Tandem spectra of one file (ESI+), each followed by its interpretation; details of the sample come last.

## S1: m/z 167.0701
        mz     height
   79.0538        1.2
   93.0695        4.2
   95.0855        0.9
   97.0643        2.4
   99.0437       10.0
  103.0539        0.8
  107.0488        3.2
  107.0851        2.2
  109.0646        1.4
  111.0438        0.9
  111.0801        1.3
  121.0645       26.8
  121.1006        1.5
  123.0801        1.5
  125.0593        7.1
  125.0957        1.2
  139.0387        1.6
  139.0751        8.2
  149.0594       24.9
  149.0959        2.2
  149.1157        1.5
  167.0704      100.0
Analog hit: 3,4-dihydroxyphenylglycol | OCC(O)c1ccc(O)c(O)c1 | [M+H-H2O]+ | delta +14.0157 | +CH2. Ion formula C9H11O3+. Most simply one more CH2 (methylated form or homolog), position undetermined. Treat the relationship as a lead only. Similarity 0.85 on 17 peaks. It comes off at 1.7 min.
Fragment ions: 167.0704 precursor; 149.0594 C9H9O2+; 139.0751 C8H11O2+; 139.0387 C7H7O3+; 125.0593 C7H9O2+; 121.0645 C8H9O+; 111.0801 C7H11O+; 111.0438 C6H7O2+; 109.0646 C7H9O+; 107.0488 C7H7O+; 97.0643 C6H9O+; 95.0855 C7H11+; 93.0695 C7H9+; 79.0538 C6H7+

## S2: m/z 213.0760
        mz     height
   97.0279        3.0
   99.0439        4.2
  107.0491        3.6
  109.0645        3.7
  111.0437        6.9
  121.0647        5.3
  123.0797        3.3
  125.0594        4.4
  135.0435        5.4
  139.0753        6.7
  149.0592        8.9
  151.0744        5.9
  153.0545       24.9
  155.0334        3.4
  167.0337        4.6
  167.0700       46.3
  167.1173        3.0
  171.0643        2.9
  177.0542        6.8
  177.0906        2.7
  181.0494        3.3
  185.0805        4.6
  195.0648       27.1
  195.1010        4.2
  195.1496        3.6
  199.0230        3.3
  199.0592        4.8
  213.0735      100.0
No annotation. It comes off at 1.9 min.

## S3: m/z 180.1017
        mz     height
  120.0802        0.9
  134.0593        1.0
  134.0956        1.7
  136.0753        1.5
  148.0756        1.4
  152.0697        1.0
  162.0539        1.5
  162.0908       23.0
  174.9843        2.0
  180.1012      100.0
C10H14NO2+; most likely C10H13NO2 as [M+H]+. No structure assigned. Confidence 0.84. It comes off at 1.2 min.
Fragment ions: 180.1012 precursor; 162.0908 C10H12NO+; 152.0697 C8H10NO2+; 148.0756 C9H10NO+; 136.0753 C8H10NO+; 134.0956 C9H12N+; 134.0593 C8H8NO+
Structure candidates for C10H13NO2 [M+H]+, most likely first: fusaric acid, CCCCc1ccc(C(=O)O)nc1 (7%); CC(O)=C1CC(=O)C2=C1CCCN2 (6%); not listed (87%)

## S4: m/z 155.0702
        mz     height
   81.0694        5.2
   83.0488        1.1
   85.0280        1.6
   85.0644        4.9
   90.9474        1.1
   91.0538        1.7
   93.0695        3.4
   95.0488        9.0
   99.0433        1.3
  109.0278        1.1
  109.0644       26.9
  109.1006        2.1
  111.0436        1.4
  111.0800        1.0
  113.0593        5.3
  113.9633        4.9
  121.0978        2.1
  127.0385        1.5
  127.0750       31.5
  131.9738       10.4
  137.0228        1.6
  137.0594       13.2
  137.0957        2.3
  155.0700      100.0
Composition C8H11O3+; not identified further. Confidence 0.99. It comes off at 1.8 min.
Fragment ions: 155.0700 precursor; 137.0594 C8H9O2+; 127.0750 C7H11O2+; 127.0385 C6H7O3+; 113.0593 C6H9O2+; 111.0436 C6H7O2+; 109.0644 C7H9O+; 99.0433 C5H7O2+; 95.0488 C6H7O+; 93.0695 C7H9+; 91.0538 C7H7+; 85.0644 C5H9O+; 85.0280 C4H5O2+; 81.0694 C6H9+

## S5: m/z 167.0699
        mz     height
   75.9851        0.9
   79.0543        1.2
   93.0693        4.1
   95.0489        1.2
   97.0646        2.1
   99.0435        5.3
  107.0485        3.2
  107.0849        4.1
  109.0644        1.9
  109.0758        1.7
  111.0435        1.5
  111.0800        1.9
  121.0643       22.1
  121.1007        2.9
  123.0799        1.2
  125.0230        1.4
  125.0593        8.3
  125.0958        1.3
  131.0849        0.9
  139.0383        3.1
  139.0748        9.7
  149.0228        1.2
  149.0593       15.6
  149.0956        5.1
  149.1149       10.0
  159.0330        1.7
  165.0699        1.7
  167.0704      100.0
Composition C9H11O3+; not identified further. Confidence 1.00. It comes off at 1.3 min.
Fragment ions: 167.0704 precursor; 149.0593 C9H9O2+; 139.0748 C8H11O2+; 139.0383 C7H7O3+; 125.0593 C7H9O2+; 125.0230 C6H5O3+; 123.0799 C8H11O+; 121.0643 C8H9O+; 111.0800 C7H11O+; 111.0435 C6H7O2+; 109.0644 C7H9O+; 107.0485 C7H7O+; 99.0435 C5H7O2+; 97.0646 C6H9O+; 95.0489 C6H7O+; 93.0693 C7H9+; 79.0543 C6H7+

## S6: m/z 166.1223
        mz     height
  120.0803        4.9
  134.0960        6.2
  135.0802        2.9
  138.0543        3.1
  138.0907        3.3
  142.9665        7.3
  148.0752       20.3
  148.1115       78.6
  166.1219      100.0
Composition C10H16NO+; not identified further. Confidence 1.00. It comes off at 0.7 min.
Fragment ions: 166.1219 precursor; 148.1115 C10H14N+; 138.0907 C8H12NO+; 134.0960 C9H12N+; 120.0803 C8H10N+

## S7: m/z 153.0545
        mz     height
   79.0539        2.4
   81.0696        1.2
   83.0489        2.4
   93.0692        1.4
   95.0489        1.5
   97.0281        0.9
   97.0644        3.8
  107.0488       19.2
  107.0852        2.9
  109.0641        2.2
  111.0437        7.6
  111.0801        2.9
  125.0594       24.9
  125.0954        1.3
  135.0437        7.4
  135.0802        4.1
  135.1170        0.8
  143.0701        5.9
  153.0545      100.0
Composition C8H9O3+; not identified further. Confidence 1.00. It comes off at 1.7 min.
Fragment ions: 153.0545 precursor; 135.0437 C8H7O2+; 125.0594 C7H9O2+; 111.0437 C6H7O2+; 109.0641 C7H9O+; 107.0488 C7H7O+; 97.0644 C6H9O+; 95.0489 C6H7O+; 83.0489 C5H7O+; 81.0696 C6H9+; 79.0539 C6H7+

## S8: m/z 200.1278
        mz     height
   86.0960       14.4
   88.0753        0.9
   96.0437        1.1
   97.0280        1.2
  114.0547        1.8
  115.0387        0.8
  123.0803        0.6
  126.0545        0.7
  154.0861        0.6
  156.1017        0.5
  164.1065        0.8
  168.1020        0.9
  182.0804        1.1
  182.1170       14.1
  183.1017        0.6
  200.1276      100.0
Composition C10H18NO3+; not identified further. Confidence 0.99. It comes off at 0.9 min.
Fragment ions: 200.1276 precursor; 183.1017 C10H15O3+; 182.1170 C10H16NO2+; 168.1020 C9H14NO2+; 164.1065 C10H14NO+; 154.0861 C8H12NO2+; 126.0545 C6H8NO2+; 115.0387 C5H7O3+; 114.0547 C5H8NO2+; 97.0280 C5H5O2+; 96.0437 C5H6NO+; 88.0753 C4H10NO+; 86.0960 C5H12N+

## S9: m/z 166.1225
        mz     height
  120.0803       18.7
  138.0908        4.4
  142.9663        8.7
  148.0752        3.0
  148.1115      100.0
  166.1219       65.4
Composition C10H16NO+; not identified further. Confidence 1.00. It comes off at 1.3 min.
Fragment ions: 166.1219 precursor; 148.1115 C10H14N+; 138.0908 C8H12NO+; 120.0803 C8H10N+

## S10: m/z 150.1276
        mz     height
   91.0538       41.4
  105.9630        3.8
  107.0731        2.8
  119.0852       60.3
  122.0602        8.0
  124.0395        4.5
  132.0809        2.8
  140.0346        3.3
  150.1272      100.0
Composition C10H16N+; not identified further. Confidence 1.00. It comes off at 0.8 min.
Fragment ions: 150.1272 precursor; 119.0852 C9H11+; 91.0538 C7H7+

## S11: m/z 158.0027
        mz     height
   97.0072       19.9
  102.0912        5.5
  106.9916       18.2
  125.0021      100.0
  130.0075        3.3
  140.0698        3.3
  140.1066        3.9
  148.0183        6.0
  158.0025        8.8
Unknown. It comes off at 0.8 min.

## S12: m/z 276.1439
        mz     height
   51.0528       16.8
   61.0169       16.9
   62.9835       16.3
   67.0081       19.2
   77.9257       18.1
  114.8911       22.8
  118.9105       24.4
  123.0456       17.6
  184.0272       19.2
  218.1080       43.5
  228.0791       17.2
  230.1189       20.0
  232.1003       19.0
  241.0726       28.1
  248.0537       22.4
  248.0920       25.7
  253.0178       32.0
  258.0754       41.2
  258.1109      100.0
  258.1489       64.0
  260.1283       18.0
Not annotated. It comes off at 2.2 min.

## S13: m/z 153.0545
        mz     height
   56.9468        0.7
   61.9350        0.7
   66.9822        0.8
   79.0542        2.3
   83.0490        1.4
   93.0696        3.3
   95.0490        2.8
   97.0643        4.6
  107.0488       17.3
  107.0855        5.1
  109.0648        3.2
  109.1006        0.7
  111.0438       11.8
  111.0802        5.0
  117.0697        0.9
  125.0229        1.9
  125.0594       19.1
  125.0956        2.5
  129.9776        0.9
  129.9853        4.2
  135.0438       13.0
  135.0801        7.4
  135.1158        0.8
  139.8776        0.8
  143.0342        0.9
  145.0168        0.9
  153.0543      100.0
Composition C8H9O3+; not identified further. Confidence 1.00. It comes off at 1.1 min.
Fragment ions: 153.0543 precursor; 135.0438 C8H7O2+; 125.0594 C7H9O2+; 125.0229 C6H5O3+; 111.0438 C6H7O2+; 109.0648 C7H9O+; 107.0488 C7H7O+; 97.0643 C6H9O+; 95.0490 C6H7O+; 83.0490 C5H7O+; 79.0542 C6H7+

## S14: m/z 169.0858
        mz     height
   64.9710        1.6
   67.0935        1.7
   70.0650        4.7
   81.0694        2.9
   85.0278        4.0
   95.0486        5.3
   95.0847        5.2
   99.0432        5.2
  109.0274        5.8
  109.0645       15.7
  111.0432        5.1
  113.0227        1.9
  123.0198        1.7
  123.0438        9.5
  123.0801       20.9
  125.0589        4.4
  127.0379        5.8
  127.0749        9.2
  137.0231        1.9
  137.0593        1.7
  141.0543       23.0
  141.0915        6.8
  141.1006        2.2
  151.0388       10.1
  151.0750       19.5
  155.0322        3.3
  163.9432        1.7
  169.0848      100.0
Ion C9H13O3+; neutral C9H12O3, RDBE 4; structure open. It comes off at 1.1 min.
Fragment ions: 169.0848 precursor; 151.0750 C9H11O2+; 141.0915 C8H13O2+; 141.0543 C7H9O3+; 137.0593 C8H9O2+; 127.0749 C7H11O2+; 127.0379 C6H7O3+; 125.0589 C7H9O2+; 123.0801 C8H11O+; 123.0438 C7H7O2+; 113.0227 C5H5O3+; 111.0432 C6H7O2+; 109.0645 C7H9O+; 109.0274 C6H5O2+; 99.0432 C5H7O2+; 95.0847 C7H11+; 95.0486 C6H7O+; 85.0278 C4H5O2+; 81.0694 C6H9+

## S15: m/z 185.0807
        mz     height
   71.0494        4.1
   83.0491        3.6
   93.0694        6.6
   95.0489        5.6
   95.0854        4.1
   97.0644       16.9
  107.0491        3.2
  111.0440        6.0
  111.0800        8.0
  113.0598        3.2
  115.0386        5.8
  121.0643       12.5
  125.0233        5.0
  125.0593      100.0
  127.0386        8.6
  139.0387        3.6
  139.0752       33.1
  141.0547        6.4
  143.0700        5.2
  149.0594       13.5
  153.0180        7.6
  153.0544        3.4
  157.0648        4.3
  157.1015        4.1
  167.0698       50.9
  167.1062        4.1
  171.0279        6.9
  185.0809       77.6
C9H13O4+; most likely C9H12O4 as [M+H]+. No structure assigned. Confidence 0.81. It comes off at 2.2 min.
Fragment ions: 185.0809 precursor; 167.0698 C9H11O3+; 149.0594 C9H9O2+; 143.0700 C7H11O3+; 141.0547 C7H9O3+; 139.0752 C8H11O2+; 127.0386 C6H7O3+; 125.0593 C7H9O2+; 125.0233 C6H5O3+; 121.0643 C8H9O+; 115.0386 C5H7O3+; 111.0800 C7H11O+; 111.0440 C6H7O2+; 97.0644 C6H9O+; 95.0854 C7H11+; 95.0489 C6H7O+; 93.0694 C7H9+; 71.0494 C4H7O+

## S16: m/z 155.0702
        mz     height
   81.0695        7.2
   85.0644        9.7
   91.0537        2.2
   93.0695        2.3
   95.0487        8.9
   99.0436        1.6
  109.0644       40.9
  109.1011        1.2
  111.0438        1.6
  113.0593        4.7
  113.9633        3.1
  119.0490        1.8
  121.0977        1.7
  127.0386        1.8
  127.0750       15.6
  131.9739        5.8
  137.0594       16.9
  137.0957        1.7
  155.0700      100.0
Composition C8H11O3+; not identified further. Confidence 0.99. It comes off at 2.2 min.
Fragment ions: 155.0700 precursor; 137.0594 C8H9O2+; 127.0750 C7H11O2+; 127.0386 C6H7O3+; 119.0490 C8H7O+; 113.0593 C6H9O2+; 111.0438 C6H7O2+; 109.0644 C7H9O+; 95.0487 C6H7O+; 93.0695 C7H9+; 91.0537 C7H7+; 85.0644 C5H9O+; 81.0695 C6H9+

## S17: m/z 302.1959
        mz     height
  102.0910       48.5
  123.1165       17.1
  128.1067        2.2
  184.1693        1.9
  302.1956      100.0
C15H28NO5+; most likely C15H27NO5 as [M+H]+. No structure assigned. Confidence 0.98. It comes off at 1.9 min.
Fragment ions: 302.1956 precursor; 128.1067 C7H14NO+; 123.1165 C9H15+; 102.0910 C5H12NO+
Structure candidates for C15H27NO5 [M+H]+, most likely first: CC1(C)CC(OC(=O)CCC(=O)O)CC(C)(C)N1CCO (62%); CC1(C)CC(O)CC(C)(C)N1CCOC(=O)CCC(=O)O (5%); CCON1C(C)(C)CC(OC(=O)CCC(=O)O)CC1(C)C (4%); CC(O)N1C(C)(C)CC(OC(=O)CCC(=O)O)CC1(C)C (3%); not listed (26%)

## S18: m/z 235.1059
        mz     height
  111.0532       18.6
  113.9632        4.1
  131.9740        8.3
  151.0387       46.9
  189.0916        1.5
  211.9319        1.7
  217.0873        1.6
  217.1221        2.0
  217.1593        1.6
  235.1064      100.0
No confident match or formula. It comes off at 0.8 min.

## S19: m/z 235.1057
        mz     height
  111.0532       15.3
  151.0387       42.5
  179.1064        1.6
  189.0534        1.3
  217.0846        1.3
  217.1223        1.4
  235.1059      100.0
Unknown. It comes off at 1.0 min.

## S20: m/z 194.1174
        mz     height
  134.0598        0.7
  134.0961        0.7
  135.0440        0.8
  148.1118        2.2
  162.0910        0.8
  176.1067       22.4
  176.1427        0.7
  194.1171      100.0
Composition C11H16NO2+; not identified further. Confidence 0.99. It comes off at 0.6 min.
Fragment ions: 194.1171 precursor; 176.1067 C11H14NO+; 148.1118 C10H14N+

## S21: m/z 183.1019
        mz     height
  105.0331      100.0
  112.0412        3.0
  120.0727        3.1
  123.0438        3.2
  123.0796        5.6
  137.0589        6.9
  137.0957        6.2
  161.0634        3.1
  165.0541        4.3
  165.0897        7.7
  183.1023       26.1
C10H15O3+; most likely C10H14O3 as [M+H]+. No structure assigned. Confidence 0.97. It comes off at 0.4 min.
Fragment ions: 183.1023 precursor; 165.0897 C10H13O2+; 137.0957 C9H13O+; 137.0589 C8H9O2+; 123.0796 C8H11O+; 105.0331 C7H5O+

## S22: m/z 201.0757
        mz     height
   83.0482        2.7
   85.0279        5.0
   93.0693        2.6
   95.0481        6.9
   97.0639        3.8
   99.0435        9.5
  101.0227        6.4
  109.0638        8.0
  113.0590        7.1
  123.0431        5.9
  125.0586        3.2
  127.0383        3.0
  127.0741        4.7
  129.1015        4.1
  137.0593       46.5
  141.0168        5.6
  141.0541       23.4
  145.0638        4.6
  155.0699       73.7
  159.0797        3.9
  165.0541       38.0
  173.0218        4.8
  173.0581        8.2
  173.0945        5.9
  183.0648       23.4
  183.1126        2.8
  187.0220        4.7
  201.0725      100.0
No annotation. It comes off at 1.6 min.

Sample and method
Source given for the study: environmental samples
Instrument: LTQ Orbitrap Elite
Method: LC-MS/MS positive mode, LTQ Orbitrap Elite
Material: aerosol
Latitude and longitude as deposited: 32.87 N, 117.25 W
Setting: coastal air
Project: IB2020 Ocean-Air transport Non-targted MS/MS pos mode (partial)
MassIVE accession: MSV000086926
